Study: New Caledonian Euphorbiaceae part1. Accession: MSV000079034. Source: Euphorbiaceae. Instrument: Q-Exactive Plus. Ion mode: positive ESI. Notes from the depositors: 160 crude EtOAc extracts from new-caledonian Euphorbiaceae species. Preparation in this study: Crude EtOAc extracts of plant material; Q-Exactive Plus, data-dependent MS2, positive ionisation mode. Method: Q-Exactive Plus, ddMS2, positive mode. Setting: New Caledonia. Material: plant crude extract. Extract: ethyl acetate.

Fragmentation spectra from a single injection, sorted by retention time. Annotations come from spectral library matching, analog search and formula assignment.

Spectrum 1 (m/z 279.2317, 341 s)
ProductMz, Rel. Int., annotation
173.132, 6, 
137.132, 8, C10H17+ (C8H14O2 lost)
135.117, 9, 
123.117, 16, C9H15+ (C9H16O2 lost)
121.101, 8, 
109.101, 34, C8H13+ (C10H18O2 lost)
107.086, 9, C8H11+ (C10H20O2 lost)
95.086, 92, C7H11+ (C11H20O2 lost)
93.070, 10, C7H9+ (C11H22O2 lost)
83.086, 6, C6H11+ (C12H20O2 lost)
81.070, 100, C6H9+ (C12H22O2 lost)
69.070, 10, C5H9+
67.055, 83, C5H7+
55.055, 6, C4H7+
-> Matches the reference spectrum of FA 18:3: C18H30O2, ion [M+H]+. Double-bond position and branching are not determined. Compound class: fatty acid.

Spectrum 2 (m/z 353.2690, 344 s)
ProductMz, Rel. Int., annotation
261.222, 55, C18H29O+ (C3H8O3 lost)
173.133, 28, C13H17+ (C8H20O4 lost)
149.133, 37, C11H17+
135.117, 57, 
131.086, 28, C10H11+
123.117, 29, C9H15+
121.101, 61, 
109.102, 58, C8H13+
107.086, 55, C8H11+
95.086, 85, C7H11+
93.070, 60, C7H9+
81.070, 100, C6H9+
79.055, 30, C6H7+
67.055, 71, C5H7+
-> MG 18:3, C21H36O4, [M+H]+ (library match). Double-bond position and branching are not determined. Belongs to monoacylglycerol.

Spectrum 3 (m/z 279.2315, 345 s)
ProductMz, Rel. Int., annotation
173.133, 7, 
137.132, 9, C10H17+ (C8H14O2 lost)
135.117, 9, 
123.117, 17, C9H15+ (C9H16O2 lost)
121.101, 8, 
109.101, 32, C8H13+ (C10H18O2 lost)
107.086, 10, C8H11+ (C10H20O2 lost)
95.086, 90, C7H11+ (C11H20O2 lost)
93.070, 8, C7H9+ (C11H22O2 lost)
83.086, 7, C6H11+ (C12H20O2 lost)
81.070, 100, C6H9+ (C12H22O2 lost)
69.070, 8, C5H9+
67.055, 81, C5H7+
55.055, 6, C4H7+
-> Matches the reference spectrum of FA 18:3: C18H30O2, ion [M+H]+. Compound class: fatty acid.

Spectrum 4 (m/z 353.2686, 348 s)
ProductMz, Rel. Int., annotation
261.221, 55, C18H29O+ (C3H8O3 lost)
173.132, 30, C13H17+ (C8H20O4 lost)
149.132, 36, C11H17+
135.117, 64, 
131.085, 31, C10H11+
123.117, 37, C9H15+
121.101, 65, 
109.101, 57, C8H13+
107.086, 60, C8H11+
95.086, 97, C7H11+
93.070, 58, C7H9+
81.070, 100, C6H9+
79.055, 28, C6H7+
67.055, 77, C5H7+
-> MG 18:3, C21H36O4, [M+H]+ (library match). Belongs to monoacylglycerol.

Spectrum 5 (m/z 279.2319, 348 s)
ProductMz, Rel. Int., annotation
149.132, 8, C11H17+ (C7H14O2 lost)
149.023, 17, 
137.133, 9, C10H17+ (C8H14O2 lost)
135.117, 9, 
123.117, 17, C9H15+ (C9H16O2 lost)
121.101, 14, 
109.101, 36, C8H13+ (C10H18O2 lost)
107.086, 14, C8H11+ (C10H20O2 lost)
95.086, 97, C7H11+ (C11H20O2 lost)
93.070, 14, C7H9+ (C11H22O2 lost)
83.086, 9, C6H11+ (C12H20O2 lost)
81.070, 100, C6H9+ (C12H22O2 lost)
69.070, 13, C5H9+
67.055, 84, C5H7+
-> Lipid FA 18:2;O (C18H32O3, [M+H-H2O]+), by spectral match. (fatty acid)

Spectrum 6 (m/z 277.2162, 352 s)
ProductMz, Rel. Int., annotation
221.133, 56, 
149.132, 25, C11H17+ (C7H12O2 lost)
135.117, 79, 
121.101, 66, 
109.101, 19, C8H13+ (C10H16O2 lost)
107.086, 76, C8H11+ (C10H18O2 lost)
105.070, 19, C8H9+ (C10H20O2 lost)
95.086, 52, C7H11+ (C11H18O2 lost)
93.070, 100, C7H9+ (C11H20O2 lost)
81.070, 60, C6H9+ (C12H20O2 lost)
79.055, 50, C6H7+ (C12H22O2 lost)
71.086, 31, C5H11+
69.070, 23, C5H9+
67.055, 37, C5H7+
-> FA 18:3;O, C18H30O3, [M+H-H2O]+ (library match). Compound class: fatty acid.

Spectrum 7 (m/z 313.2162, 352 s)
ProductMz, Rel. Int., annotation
313.216, 49, precursor
295.206, 100, C21H27O+ (H2O lost)
277.195, 23, C21H25+ (2 H2O lost)
251.180, 46, 
237.164, 24, C18H21+ (C3H8O2 lost)
225.164, 43, 
211.148, 56, C16H19+ (C5H10O2 lost)
209.132, 24, C16H17+ (C5H12O2 lost)
197.133, 23, C15H17+ (C6H12O2 lost)
195.117, 28, C15H15+ (C6H14O2 lost)
183.117, 22, C14H15+ (C7H14O2 lost)
157.101, 53, C12H13+ (C9H16O2 lost)
107.086, 33, C8H11+
85.065, 38, C5H9O+
-> [M+H]+ of C21H28O2. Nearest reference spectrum dydrogesterone, CC(=O)C1CCC2C3C=CC4=CC(=O)CCC4(C)C3CCC12C; the fit is partial, so an isomer is as likely. Could also be CC(=O)C1CCC2C3=CC=C4CC(=O)CCC4(C)C3CCC12C. Class: Lipids and lipid-like molecules / Steroids and steroid derivatives.

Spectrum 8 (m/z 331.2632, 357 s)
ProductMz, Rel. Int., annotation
203.179, 62, C15H23+ (C7H12O2 lost)
189.163, 62, C14H21+ (C8H14O2 lost)
161.132, 38, C12H17+ (C10H18O2 lost)
147.117, 55, 
135.117, 50, 
133.101, 60, 
123.117, 41, C9H15+
121.101, 70, 
119.086, 54, C9H11+
109.101, 55, C8H13+
107.086, 59, C8H11+
95.086, 100, C7H11+
81.070, 62, C6H9+
69.070, 52, 
-> Tentative: FA 22:5 (C22H34O2, [M+H]+). The chain is known only by its carbons and double bonds. Belongs to fatty acid.

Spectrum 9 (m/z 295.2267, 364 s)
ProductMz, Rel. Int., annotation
157.101, 45, C12H13+ (C6H18O3 lost)
151.111, 96, C10H15O+ (C8H16O2 lost)
133.101, 48, 
109.101, 45, C8H13+ (C10H18O3 lost)
107.086, 82, C8H11+ (C10H20O3 lost)
105.070, 51, C8H9+ (C10H22O3 lost)
95.086, 66, C7H11+
95.049, 80, C6H7O+
93.070, 96, C7H9+
81.070, 100, C6H9+
81.034, 47, C5H5O+
79.055, 55, C6H7+
69.070, 84, C5H9+
67.055, 61, C5H7+
-> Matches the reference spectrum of FA 18:3;O: C18H30O3, ion [M+H]+. Only the carbons, unsaturation and extra oxygens of the chain are known. Belongs to fatty acid.

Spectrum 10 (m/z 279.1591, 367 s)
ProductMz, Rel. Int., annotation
150.026, 6, 
149.023, 100, C8H5O3+ (C8H18O lost)
123.117, 6, C9H15+ (C7H8O4 lost)
109.101, 14, C8H13+ (C8H10O4 lost)
107.086, 7, 
95.086, 24, C7H11+ (C9H12O4 lost)
93.070, 7, C7H9+ (C9H14O4 lost)
83.086, 5, 
81.070, 26, C6H9+ (C10H14O4 lost)
71.086, 6, 
69.070, 7, C5H9+
67.055, 21, C5H7+
64.001, 10, 
57.071, 10, 
-> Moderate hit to Dibutyl phthalate, C(CCC)OC(=O)c1ccccc1C(=O)OCCCC; C16H22O4 as [M+H]+. The formula is firmer than the structure. Belongs to Benzene and substituted derivatives.

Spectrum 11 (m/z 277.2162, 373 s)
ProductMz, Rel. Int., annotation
149.133, 32, C11H17+ (C7H12O2 lost)
135.117, 64, 
121.101, 69, 
119.086, 18, C9H11+ (C9H18O2 lost)
109.101, 22, C8H13+ (C10H16O2 lost)
107.086, 72, C8H11+ (C10H18O2 lost)
95.086, 38, C7H11+ (C11H18O2 lost)
93.070, 100, C7H9+ (C11H20O2 lost)
83.086, 16, C6H11+ (C12H18O2 lost)
81.070, 47, C6H9+ (C12H20O2 lost)
79.055, 65, C6H7+ (C12H22O2 lost)
69.070, 23, C5H9+
67.055, 31, C5H7+
64.070, 22, 
-> FA 18:3;O, C18H30O3, [M+H-H2O]+ (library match). Class: fatty acid.

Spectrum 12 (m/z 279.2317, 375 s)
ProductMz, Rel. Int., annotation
149.023, 31, 
147.117, 20, 
123.117, 18, C9H15+ (C9H16O2 lost)
121.101, 16, 
109.101, 47, C8H13+ (C10H18O2 lost)
107.086, 15, C8H11+ (C10H20O2 lost)
99.081, 25, C6H11O+ (C12H20O lost)
95.086, 79, C7H11+ (C11H20O2 lost)
93.070, 16, C7H9+ (C11H22O2 lost)
81.070, 100, C6H9+ (C12H22O2 lost)
71.086, 40, C5H11+
69.070, 17, C5H9+
67.055, 71, C5H7+
57.070, 22, C4H9+
-> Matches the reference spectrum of FA 18:2;O: C18H32O3, ion [M+H-H2O]+. Belongs to fatty acid.

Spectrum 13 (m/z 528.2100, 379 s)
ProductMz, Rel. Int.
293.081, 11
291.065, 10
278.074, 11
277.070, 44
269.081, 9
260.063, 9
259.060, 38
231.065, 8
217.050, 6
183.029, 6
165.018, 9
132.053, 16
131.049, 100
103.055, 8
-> Unknown.

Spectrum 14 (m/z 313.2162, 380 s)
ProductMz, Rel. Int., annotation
313.215, 55, precursor
295.205, 100, C21H27O+ (H2O lost)
251.178, 49, 
225.163, 49, 
218.868, 34, 
211.148, 44, C16H19+ (C5H10O2 lost)
195.116, 25, C15H15+ (C6H14O2 lost)
169.101, 25, C13H13+ (C8H16O2 lost)
157.101, 53, C12H13+ (C9H16O2 lost)
145.101, 31, 
107.086, 41, C8H11+
95.086, 28, C7H11+
85.065, 34, C5H9O+
81.070, 29, C6H9+
-> [M+H]+ of C21H28O2. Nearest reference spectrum dydrogesterone, CC(=O)C1CCC2C3C=CC4=CC(=O)CCC4(C)C3CCC12C; the fit is partial, so an isomer is as likely. Alternative with the same formula: CC(=O)C1CCC2C3=CC=C4CC(=O)CCC4(C)C3CCC12C. Compound class: Lipids and lipid-like molecules / Steroids and steroid derivatives.

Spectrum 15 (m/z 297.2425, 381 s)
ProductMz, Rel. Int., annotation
159.116, 45, 
135.117, 37, 
125.096, 53, C8H13O+ (C10H20O2 lost)
121.101, 35, 
109.101, 62, C8H13+ (C10H20O3 lost)
107.086, 78, C8H11+ (C10H22O3 lost)
97.102, 80, C7H13+
95.086, 90, C7H11+
93.070, 48, C7H9+
83.086, 56, C6H11+
81.070, 100, C6H9+
69.070, 79, C5H9+
67.055, 66, C5H7+
57.071, 39, C4H9+
-> C18H32O3, seen as [M+H]+: FA 18:2;O. Compound class: fatty acid.

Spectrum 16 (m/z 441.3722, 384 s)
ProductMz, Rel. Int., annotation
191.179, 89, C14H23+
189.163, 34, C14H21+
163.148, 31, C12H19+
161.132, 33, C12H17+
149.132, 27, C11H17+
137.132, 39, C10H17+
135.117, 61, 
123.117, 76, C9H15+
121.101, 51, 
109.101, 70, C8H13+
107.086, 37, C8H11+
97.065, 30, 
95.086, 100, C7H11+
81.070, 83, C6H9+
-> Level 3: C30H48O2 | [M+H]+ | 22-Hydoxy-2-hopen-1-one or isomer | C12CCC3C4(C)CCC(C(C)(C)O)C4CCC3(C)C1(C)CCC1C(C)(C)C=CC(=O)C12C

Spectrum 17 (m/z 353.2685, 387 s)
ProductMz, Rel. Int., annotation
261.220, 37, 
159.116, 21, 
149.132, 32, C11H17+
135.117, 43, 
131.085, 24, C10H11+
123.117, 29, C9H15+
121.101, 43, 
109.101, 52, C8H13+
107.086, 42, C8H11+
95.086, 92, C7H11+
93.070, 50, C7H9+
81.070, 100, C6H9+
79.055, 25, C6H7+
67.055, 75, C5H7+
-> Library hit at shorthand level: MG 18:3 | C21H36O4 | [M+H]+. Compound class: monoacylglycerol.

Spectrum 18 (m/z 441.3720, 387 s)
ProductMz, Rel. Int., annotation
191.179, 81, C14H23+
189.163, 34, C14H21+
161.132, 33, C12H17+
149.132, 54, C11H17+
147.116, 37, 
135.117, 66, 
133.101, 32, 
123.117, 45, C9H15+
121.101, 58, 
119.085, 28, C9H11+
109.101, 68, C8H13+
107.086, 49, C8H11+
95.086, 100, C7H11+
81.070, 57, C6H9+
-> [M+H]+ of 22-Hydoxy-2-hopen-1-one (C30H48O2); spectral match. CC(C)(O)C1CCC2(C)C1CCC1(C)C2CCC2C3(C)C(=O)C=CC(C)(C)C3CCC21C

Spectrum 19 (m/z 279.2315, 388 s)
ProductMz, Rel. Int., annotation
149.023, 13, 
137.132, 8, C10H17+ (C8H14O2 lost)
135.117, 8, 
123.117, 28, C9H15+ (C9H16O2 lost)
121.101, 12, 
109.101, 59, C8H13+ (C10H18O2 lost)
107.086, 11, C8H11+ (C10H20O2 lost)
95.086, 91, C7H11+ (C11H20O2 lost)
93.070, 11, C7H9+ (C11H22O2 lost)
83.086, 11, C6H11+ (C12H20O2 lost)
81.070, 100, C6H9+ (C12H22O2 lost)
69.070, 11, C5H9+
67.055, 75, C5H7+
55.055, 7, C4H7+
-> Lipid FA 18:2;O (C18H32O3, [M+H-H2O]+), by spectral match. Belongs to fatty acid.

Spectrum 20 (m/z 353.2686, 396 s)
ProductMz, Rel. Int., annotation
261.221, 59, C18H29O+ (C3H8O3 lost)
173.132, 29, C13H17+ (C8H20O4 lost)
149.132, 39, C11H17+
145.101, 24, 
135.117, 47, 
131.086, 25, C10H11+
123.117, 30, C9H15+
121.101, 59, 
109.101, 60, C8H13+
107.086, 54, C8H11+
95.086, 91, C7H11+
93.070, 53, C7H9+
81.070, 100, C6H9+
67.055, 69, C5H7+
-> Lipid MG 18:3 (C21H36O4, [M+H]+), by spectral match. Compound class: monoacylglycerol.

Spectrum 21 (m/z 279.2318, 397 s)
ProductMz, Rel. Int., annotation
149.023, 28, 
137.132, 8, C10H17+ (C8H14O2 lost)
135.117, 14, 
123.117, 17, C9H15+ (C9H16O2 lost)
121.101, 21, 
109.101, 47, C8H13+ (C10H18O2 lost)
107.086, 18, C8H11+ (C10H20O2 lost)
95.086, 89, C7H11+ (C11H20O2 lost)
93.070, 20, C7H9+ (C11H22O2 lost)
83.086, 13, C6H11+ (C12H20O2 lost)
81.070, 100, C6H9+ (C12H22O2 lost)
69.070, 18, C5H9+
67.055, 71, C5H7+
57.071, 9, C4H9+
-> C18H32O3, seen as [M+H-H2O]+: FA 18:2;O. Only the carbons, unsaturation and extra oxygens of the chain are known. (fatty acid)

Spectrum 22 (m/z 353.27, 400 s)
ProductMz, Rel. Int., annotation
261.221, 37, C18H29O+ (C3H8O3 lost)
149.132, 32, C11H17+
147.116, 22, 
135.117, 48, 
133.101, 28, 
123.117, 35, C9H15+
121.101, 45, 
109.101, 46, C8H13+
107.086, 51, C8H11+
95.086, 78, C7H11+
93.070, 56, C7H9+
81.070, 100, C6H9+
79.055, 29, C6H7+
67.055, 58, C5H7+
-> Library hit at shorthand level: MG 18:3 | C21H36O4 | [M+H]+. Double-bond position and branching are not determined. (monoacylglycerol)

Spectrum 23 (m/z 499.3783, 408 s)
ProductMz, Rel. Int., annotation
499.385, 95, 
191.179, 55, C14H23+
189.164, 81, C14H21+
161.132, 45, C12H17+
147.117, 40, 
135.117, 88, 
133.101, 58, 
123.117, 62, C9H15+
121.101, 89, 
119.086, 59, C9H11+
109.101, 78, C8H13+
107.086, 69, C8H11+
95.086, 100, C7H11+
81.070, 44, C6H9+
-> Tentative: 2a-Acetoxy-3,22-stictandione (C32H50O4, [M+H]+), CC(=O)OC1CC2(C)C(CCC3(C)C2CCC2C4(C)CCC(C)(C)C(=O)C4CCC23C)C(C)(C)C1=O, or a close isomer.

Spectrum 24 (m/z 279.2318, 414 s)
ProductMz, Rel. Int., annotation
149.023, 5, 
137.132, 9, C10H17+ (C8H14O2 lost)
135.117, 7, 
123.117, 33, C9H15+ (C9H16O2 lost)
121.101, 9, 
109.101, 57, C8H13+ (C10H18O2 lost)
107.086, 9, C8H11+ (C10H20O2 lost)
95.086, 88, C7H11+ (C11H20O2 lost)
93.070, 8, C7H9+ (C11H22O2 lost)
83.086, 7, C6H11+ (C12H20O2 lost)
81.070, 100, C6H9+ (C12H22O2 lost)
69.070, 11, C5H9+
67.055, 77, C5H7+
55.055, 6, C4H7+
-> FA 18:2;O, C18H32O3, [M+H-H2O]+ (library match). Belongs to fatty acid.

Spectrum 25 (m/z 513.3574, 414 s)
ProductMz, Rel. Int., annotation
513.355, 100, precursor
189.163, 10, 
147.116, 6, 
135.117, 8, 
133.101, 8, 
123.117, 6, C9H15+
121.101, 13, 
119.085, 7, C9H11+
109.101, 8, C8H13+
107.086, 9, C8H11+
95.086, 13, C7H11+
93.070, 6, C7H9+
89.060, 16, 
81.070, 7, C6H9+
-> Formula only (level 4): C32H48O5, [M+H]+.

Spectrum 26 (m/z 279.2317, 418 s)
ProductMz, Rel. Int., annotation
149.132, 6, C11H17+ (C7H14O2 lost)
137.132, 10, C10H17+ (C8H14O2 lost)
135.117, 5, 
123.117, 32, C9H15+ (C9H16O2 lost)
121.101, 8, 
109.101, 60, C8H13+ (C10H18O2 lost)
107.086, 7, C8H11+ (C10H20O2 lost)
95.086, 90, C7H11+ (C11H20O2 lost)
93.070, 7, C7H9+ (C11H22O2 lost)
83.086, 5, C6H11+ (C12H20O2 lost)
81.070, 100, C6H9+ (C12H22O2 lost)
79.055, 4, C6H7+
69.070, 9, C5H9+
67.055, 81, C5H7+
-> [M+H-H2O]+ of FA 18:2;O, C18H32O3; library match, given at the level the spectrum supports. Belongs to fatty acid.

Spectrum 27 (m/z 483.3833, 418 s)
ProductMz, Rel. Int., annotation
191.179, 100, C14H23+
189.163, 67, C14H21+
161.132, 43, C12H17+
159.116, 37, 
147.117, 47, 
135.117, 54, 
133.101, 48, 
123.117, 37, C9H15+
121.101, 57, 
119.086, 52, C9H11+
109.101, 64, C8H13+
107.086, 80, C8H11+
95.086, 89, C7H11+
81.070, 45, C6H9+
-> Formula C32H50O3 ([M+H]+), rings plus double bonds: 8. No structure assigned.

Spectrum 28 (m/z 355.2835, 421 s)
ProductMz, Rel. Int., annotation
355.282, 100, precursor
149.132, 24, C11H17+
147.117, 23, 
135.117, 25, 
123.117, 29, C9H15+
121.101, 36, 
109.101, 56, C8H13+
107.086, 36, C8H11+
95.086, 77, C7H11+
93.070, 24, C7H9+
83.086, 37, C6H11+
81.070, 75, C6H9+
69.070, 37, 
67.055, 44, 
-> Tentative: MG 18:2 (C21H38O4, [M+H]+). The chain is known only by its carbons and double bonds. Belongs to monoacylglycerol.

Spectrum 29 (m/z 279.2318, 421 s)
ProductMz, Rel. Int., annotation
149.023, 6, 
137.132, 9, C10H17+ (C8H14O2 lost)
135.117, 6, 
123.117, 30, C9H15+ (C9H16O2 lost)
121.101, 7, 
109.101, 60, C8H13+ (C10H18O2 lost)
107.086, 7, C8H11+ (C10H20O2 lost)
95.086, 82, C7H11+ (C11H20O2 lost)
93.070, 8, C7H9+ (C11H22O2 lost)
83.086, 8, C6H11+ (C12H20O2 lost)
81.070, 100, C6H9+ (C12H22O2 lost)
69.070, 10, C5H9+
67.055, 82, C5H7+
63.976, 8, 
-> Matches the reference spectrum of FA 18:2;O: C18H32O3, ion [M+H-H2O]+. (fatty acid)

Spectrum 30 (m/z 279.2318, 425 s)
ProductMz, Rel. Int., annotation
149.023, 18, 
137.132, 11, C10H17+ (C8H14O2 lost)
123.117, 32, C9H15+ (C9H16O2 lost)
121.101, 12, 
109.101, 62, C8H13+ (C10H18O2 lost)
107.086, 14, C8H11+ (C10H20O2 lost)
95.086, 87, C7H11+ (C11H20O2 lost)
93.070, 12, C7H9+ (C11H22O2 lost)
83.086, 11, C6H11+ (C12H20O2 lost)
81.070, 100, C6H9+ (C12H22O2 lost)
69.070, 15, C5H9+
67.055, 82, C5H7+
63.981, 12, 
57.071, 10, C4H9+
-> Lipid FA 18:2;O (C18H32O3, [M+H-H2O]+), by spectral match. Only the carbons, unsaturation and extra oxygens of the chain are known. Class: fatty acid.

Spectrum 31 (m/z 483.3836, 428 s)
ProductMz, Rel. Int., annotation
191.179, 55, C14H23+
189.164, 44, C14H21+
161.132, 29, C12H17+
135.117, 40, 
133.101, 28, 
133.086, 37, 
123.117, 26, C9H15+
121.101, 38, 
119.086, 35, C9H11+
109.101, 52, C8H13+
107.086, 43, C8H11+
95.086, 61, C7H11+
89.060, 100, 
81.070, 52, C6H9+
-> Best formula C32H50O3 as [M+H]+; not identified further.

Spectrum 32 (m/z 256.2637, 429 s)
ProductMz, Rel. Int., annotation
256.264, 100, precursor
130.123, 2, C7H16NO+ (C9H18 lost)
116.107, 4, C6H14NO+ (C10H20 lost)
102.092, 11, C5H12NO+ (C11H22 lost)
100.076, 1, C5H10NO+ (C11H24 lost)
95.086, 1, C7H11+ (C9H23NO lost)
88.076, 20, C4H10NO+ (C12H24 lost)
85.102, 2, C6H13+ (C10H21NO lost)
83.086, 2, C6H11+ (C10H23NO lost)
74.061, 5, C3H8NO+ (C13H26 lost)
72.082, 1, 
71.086, 4, C5H11+ (C11H23NO lost)
69.071, 2, C5H9+ (C11H25NO lost)
57.071, 8, C4H9+ (C12H25NO lost)
-> [M+H]+ of Palmitamide (C16H33NO); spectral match. C(CCCCCCCCCCCC)CCC(N)=O Shorthand FA 16:0 amide. The spectrum does not place double bonds or branches. Compound class: Fatty Acyls.

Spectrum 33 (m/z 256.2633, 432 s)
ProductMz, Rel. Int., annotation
256.263, 100, precursor
130.122, 1, C7H16NO+ (C9H18 lost)
116.107, 4, C6H14NO+ (C10H20 lost)
102.092, 11, C5H12NO+ (C11H22 lost)
97.101, 1, C7H13+ (C9H21NO lost)
95.086, 1, C7H11+ (C9H23NO lost)
88.076, 19, C4H10NO+ (C12H24 lost)
85.101, 2, C6H13+ (C10H21NO lost)
83.086, 2, C6H11+ (C10H23NO lost)
74.061, 4, C3H8NO+ (C13H26 lost)
72.081, 1, 
71.086, 4, C5H11+ (C11H23NO lost)
69.070, 2, C5H9+ (C11H25NO lost)
57.071, 8, C4H9+ (C12H25NO lost)
-> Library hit: Palmitamide; C16H33NO; [M+H]+; C(CCCCCCCCCCCC)CCC(N)=O. Lipid shorthand: FA 16:0 amide. The spectrum does not place double bonds or branches. (Fatty Acyls)
